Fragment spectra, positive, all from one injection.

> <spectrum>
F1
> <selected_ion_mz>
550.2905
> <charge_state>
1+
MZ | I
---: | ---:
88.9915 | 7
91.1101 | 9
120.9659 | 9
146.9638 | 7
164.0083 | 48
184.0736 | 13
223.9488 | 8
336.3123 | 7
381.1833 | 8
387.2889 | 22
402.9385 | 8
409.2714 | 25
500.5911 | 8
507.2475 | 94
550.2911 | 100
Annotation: Ion formula C27H46NNaO7P+; adduct and structure open. Class: Glycerophospholipids. It comes off at 4.4 min. Collision energy 23.
Assigned peaks: m/z 550.2911 C27H46NNaO7P+ precursor; m/z 507.2475 C25H41NaO7P+; m/z 387.2889 C25H39O3+; m/z 381.1833 C20H30O5P+; m/z 164.0083 C2H8NNaO4P+

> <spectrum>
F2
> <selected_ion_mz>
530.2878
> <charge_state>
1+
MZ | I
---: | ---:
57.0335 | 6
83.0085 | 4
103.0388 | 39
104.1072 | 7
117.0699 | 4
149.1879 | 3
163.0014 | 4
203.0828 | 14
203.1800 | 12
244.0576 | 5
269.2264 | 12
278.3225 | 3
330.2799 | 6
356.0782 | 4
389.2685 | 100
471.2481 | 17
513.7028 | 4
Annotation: Ion formula C26H45NO8P+; adduct and structure open. It comes off at 4.5 min. Collision energy 23.
Assigned peaks: m/z 389.2685 C24H37O4+; m/z 330.2799 C22H36NO+; m/z 269.2264 C20H29+; m/z 244.0576 C6H15NO7P+; m/z 203.1800 C15H23+; m/z 203.0828 C9H16O3P+; m/z 117.0699 C9H9+; m/z 104.1072 C5H14NO+; m/z 103.0388 C4H7O3+; m/z 57.0335 C3H5O+

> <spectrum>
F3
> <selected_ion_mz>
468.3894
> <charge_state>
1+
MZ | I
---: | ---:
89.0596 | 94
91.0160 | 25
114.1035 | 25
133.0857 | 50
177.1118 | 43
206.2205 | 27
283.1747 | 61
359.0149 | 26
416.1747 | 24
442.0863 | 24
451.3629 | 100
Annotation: C24H54NO7+; most likely C24H50O7 as [M+NH4]+. No structure assigned. Class: Organooxygen compounds. It comes off at 4.5 min. Collision energy 23.
Chance of each structure for C24H50O7 [M+NH4]+: Hexaethylene glycol monododecyl ether, CCCCCCCCCCCCOCCOCCOCCOCCOCCOCCO (0.41); CCCCCCCCCCC(C)OCCOCCOCCOCCOCCOCCO (in silico) (0.04); CCCCCCCC(CCCC)OCCOCCOCCOCCOCCOCCO (0.03); none of these (0.52)
Assigned peaks: m/z 451.3629 C24H51O7+; m/z 283.1747 C12H27O7+

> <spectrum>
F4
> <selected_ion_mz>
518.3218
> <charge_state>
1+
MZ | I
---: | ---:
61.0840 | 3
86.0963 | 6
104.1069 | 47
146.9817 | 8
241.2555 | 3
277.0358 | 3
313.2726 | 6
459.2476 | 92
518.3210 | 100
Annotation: C24H50NO7P, seen as [M+Na]+: LPC 16:0. Class: lysophosphatidylcholine. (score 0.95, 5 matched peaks). It comes off at 4.5 min. Collision energy 23.
Assigned peaks: m/z 518.3210 C24H50NNaO7P+ precursor; m/z 459.2476 C21H41NaO7P+; m/z 313.2726 C19H37O3+; m/z 146.9817 C2H5NaO4P+; m/z 104.1069 C5H14NO+; m/z 86.0963 C5H12N+

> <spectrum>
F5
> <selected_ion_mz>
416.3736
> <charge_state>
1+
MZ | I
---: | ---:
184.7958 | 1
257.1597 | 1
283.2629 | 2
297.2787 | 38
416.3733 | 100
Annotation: Ion formula C24H50NO4+; adduct and structure open. It comes off at 4.5 min. Collision energy 23.
Chance of each structure for C24H46O4 [M+NH4]+: Dilauroyl peroxide, CCCCCCCCCCCC(=O)OOC(=O)CCCCCCCCCCC (0.20); none of these (0.80)
Assigned peaks: m/z 416.3733 C24H50NO4+ precursor; m/z 297.2787 C19H37O2+; m/z 283.2629 C18H35O2+

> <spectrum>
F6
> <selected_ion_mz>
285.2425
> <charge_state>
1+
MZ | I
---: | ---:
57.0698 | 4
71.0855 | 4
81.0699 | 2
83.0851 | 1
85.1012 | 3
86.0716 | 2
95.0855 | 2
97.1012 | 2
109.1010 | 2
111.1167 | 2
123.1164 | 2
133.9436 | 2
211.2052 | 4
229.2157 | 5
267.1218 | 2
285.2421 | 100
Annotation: Ion formula C17H33O3+; adduct and structure open. It comes off at 4.5 min. Collision energy 23.
Assigned peaks: m/z 285.2421 C17H33O3+ precursor; m/z 229.2157 C14H29O2+; m/z 211.2052 C14H27O+; m/z 123.1164 C9H15+; m/z 111.1167 C8H15+; m/z 109.1010 C8H13+; m/z 97.1012 C7H13+; m/z 95.0855 C7H11+; m/z 85.1012 C6H13+; m/z 83.0851 C6H11+; m/z 81.0699 C6H9+; m/z 71.0855 C5H11+; m/z 57.0698 C4H9+

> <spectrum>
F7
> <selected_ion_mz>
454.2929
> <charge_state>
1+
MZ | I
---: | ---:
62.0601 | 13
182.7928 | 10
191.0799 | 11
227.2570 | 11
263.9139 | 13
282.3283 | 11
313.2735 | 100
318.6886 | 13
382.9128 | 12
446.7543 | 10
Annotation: Level 3: LPE 16:0 | C21H44NO7P | [M+H]+. It comes off at 4.5 min. Collision energy 23.
Assigned peaks: m/z 313.2735 C19H37O3+; m/z 62.0601 C2H8NO+

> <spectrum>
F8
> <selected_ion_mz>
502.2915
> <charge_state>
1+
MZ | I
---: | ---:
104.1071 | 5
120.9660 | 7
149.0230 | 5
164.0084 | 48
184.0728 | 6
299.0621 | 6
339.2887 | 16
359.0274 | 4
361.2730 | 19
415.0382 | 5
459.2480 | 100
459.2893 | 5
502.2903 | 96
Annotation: Ion formula C23H46NNaO7P+; adduct and structure open. Class: Glycerophospholipids. It comes off at 4.6 min. Collision energy 23.
Assigned peaks: m/z 502.2903 C23H46NNaO7P+ precursor; m/z 459.2480 C21H41NaO7P+; m/z 339.2887 C21H39O3+; m/z 164.0084 C2H8NNaO4P+; m/z 149.0230 C8H5O3+; m/z 104.1071 C5H14NO+

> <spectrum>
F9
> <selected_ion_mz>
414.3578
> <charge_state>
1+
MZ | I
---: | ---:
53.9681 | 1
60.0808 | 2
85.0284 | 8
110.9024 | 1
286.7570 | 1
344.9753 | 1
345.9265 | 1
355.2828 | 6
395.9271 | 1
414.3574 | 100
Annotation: Fragments are those of a acylcarnitine. Mass fits CAR 17:0, C24H47NO4, as [M+H]+. It comes off at 4.6 min. Collision energy 23.
Assigned peaks: m/z 414.3574 C24H48NO4+ precursor; m/z 85.0284 C4H5O2+; m/z 60.0808 C3H10N+

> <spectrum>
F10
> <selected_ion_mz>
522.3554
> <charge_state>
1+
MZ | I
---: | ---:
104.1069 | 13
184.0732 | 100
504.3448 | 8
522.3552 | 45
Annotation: Ion formula C26H53NO7P+; adduct and structure open. Class: Glycerophospholipids. It comes off at 4.7 min. Collision energy 23.
Assigned peaks: m/z 522.3552 C26H53NO7P+ precursor; m/z 504.3448 C26H51NO6P+; m/z 184.0732 C5H15NO4P+; m/z 104.1069 C5H14NO+

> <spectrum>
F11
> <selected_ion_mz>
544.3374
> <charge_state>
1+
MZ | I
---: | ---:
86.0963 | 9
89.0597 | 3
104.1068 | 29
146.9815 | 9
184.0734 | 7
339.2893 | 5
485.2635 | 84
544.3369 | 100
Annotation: [M+Na]+ of LPC 18:1, C26H52NO7P; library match, given at the level the spectrum supports. The chain is known only by its carbons and double bonds. Class: lysophosphatidylcholine. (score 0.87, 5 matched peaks). It comes off at 4.7 min. Collision energy 23.
Assigned peaks: m/z 544.3369 C26H52NNaO7P+ precursor; m/z 485.2635 C23H43NaO7P+; m/z 339.2893 C21H39O3+; m/z 146.9815 C2H5NaO4P+; m/z 104.1068 C5H14NO+; m/z 86.0963 C5H12N+

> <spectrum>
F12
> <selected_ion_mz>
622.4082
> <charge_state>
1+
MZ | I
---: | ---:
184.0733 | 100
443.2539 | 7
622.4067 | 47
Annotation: Ion formula C31H61NO9P+; adduct and structure open. Class: Glycerophospholipids. It comes off at 4.7 min. Collision energy 23.
Assigned peaks: m/z 622.4067 C31H61NO9P+ precursor; m/z 184.0733 C5H15NO4P+

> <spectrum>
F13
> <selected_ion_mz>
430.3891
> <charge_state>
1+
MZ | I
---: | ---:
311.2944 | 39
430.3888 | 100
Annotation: Ion formula C25H52NO4+; adduct and structure open. It comes off at 4.7 min. Collision energy 23.
Assigned peaks: m/z 430.3888 C25H52NO4+ precursor; m/z 311.2944 C20H39O2+

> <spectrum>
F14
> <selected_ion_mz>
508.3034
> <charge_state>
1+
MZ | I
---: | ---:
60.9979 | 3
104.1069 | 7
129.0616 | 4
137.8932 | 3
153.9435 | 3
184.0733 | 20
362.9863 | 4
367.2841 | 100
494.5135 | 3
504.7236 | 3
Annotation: Ion formula C24H47NO8P+; adduct and structure open. Class: Glycerophospholipids. It comes off at 4.7 min. Collision energy 23.
Assigned peaks: m/z 367.2841 C22H39O4+; m/z 184.0733 C5H15NO4P+; m/z 104.1069 C5H14NO+

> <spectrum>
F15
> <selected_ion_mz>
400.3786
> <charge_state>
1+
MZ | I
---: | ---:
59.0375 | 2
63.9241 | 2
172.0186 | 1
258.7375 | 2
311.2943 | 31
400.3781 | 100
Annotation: Ion formula C24H50NO3+; adduct and structure open. It comes off at 4.8 min. Collision energy 23.
Chance of each structure for C24H50NO3 [M]+: 2-hydroxyethyl-dimethyl-(2-octadecanoyloxyethyl)azanium, CCCCCCCCCCCCCCCCCC(=O)OCC[N+](C)(C)CCO (0.17); none of these (0.83)
Assigned peaks: m/z 400.3781 C24H50NO3+ precursor; m/z 311.2943 C20H39O2+

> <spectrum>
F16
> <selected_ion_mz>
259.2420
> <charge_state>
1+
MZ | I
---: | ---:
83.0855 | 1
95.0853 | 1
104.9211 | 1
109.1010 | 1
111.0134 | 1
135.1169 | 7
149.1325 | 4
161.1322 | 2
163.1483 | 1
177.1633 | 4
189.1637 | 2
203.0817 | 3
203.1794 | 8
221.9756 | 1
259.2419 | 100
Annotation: Ion formula C19H31+; adduct and structure open. It comes off at 5.0 min. Collision energy 23.
Assigned peaks: m/z 259.2419 C19H31+ precursor; m/z 203.1794 C15H23+; m/z 189.1637 C14H21+; m/z 177.1633 C13H21+; m/z 163.1483 C12H19+; m/z 161.1322 C12H17+; m/z 149.1325 C11H17+; m/z 135.1169 C10H15+; m/z 109.1010 C8H13+; m/z 95.0853 C7H11+; m/z 83.0855 C6H11+

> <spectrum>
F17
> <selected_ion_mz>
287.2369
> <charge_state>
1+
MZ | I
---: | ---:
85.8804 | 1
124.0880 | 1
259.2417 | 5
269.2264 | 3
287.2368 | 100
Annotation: Ion formula C20H31O+; adduct and structure open. It comes off at 5.0 min. Collision energy 23.
Assigned peaks: m/z 287.2368 C20H31O+ precursor; m/z 269.2264 C20H29+; m/z 259.2417 C19H31+

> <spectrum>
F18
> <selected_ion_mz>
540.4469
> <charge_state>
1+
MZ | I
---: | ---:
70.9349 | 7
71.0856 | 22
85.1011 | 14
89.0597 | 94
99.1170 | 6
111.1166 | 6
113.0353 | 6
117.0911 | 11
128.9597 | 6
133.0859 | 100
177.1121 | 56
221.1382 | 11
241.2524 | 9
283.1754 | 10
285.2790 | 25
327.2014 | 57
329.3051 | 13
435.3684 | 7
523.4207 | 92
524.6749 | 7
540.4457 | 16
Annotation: C28H62NO8+; most likely C28H58O8 as [M+NH4]+. No structure assigned. Class: Organooxygen compounds. It comes off at 5.0 min. Collision energy 23.
Chance of each structure for C28H58O8 [M+NH4]+: CCCCCCCCCCCCCCOCCOCCOCCOCCOCCOCCOCCO (0.52); none of these (0.48)
Assigned peaks: m/z 540.4457 C28H62NO8+ precursor; m/z 523.4207 C28H59O8+; m/z 435.3684 C24H51O6+; m/z 327.2014 C14H31O8+; m/z 285.2790 C18H37O2+; m/z 283.1754 C12H27O7+; m/z 241.2524 C16H33O+; m/z 117.0911 C6H13O2+; m/z 111.1166 C8H15+; m/z 99.1170 C7H15+; m/z 85.1011 C6H13+; m/z 71.0856 C5H11+

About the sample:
Organism or sample type: Homo sapiens
MS platform: Thermo Orbitrap Exploris 240
Study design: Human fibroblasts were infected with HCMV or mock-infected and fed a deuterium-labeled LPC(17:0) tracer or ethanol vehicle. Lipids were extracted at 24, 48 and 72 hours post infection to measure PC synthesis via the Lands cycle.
Sample: time: 24 hours post infection; strain: HFF-hTERT fibroblasts; treatment: mock infection; material: cultured fibroblast cells
Data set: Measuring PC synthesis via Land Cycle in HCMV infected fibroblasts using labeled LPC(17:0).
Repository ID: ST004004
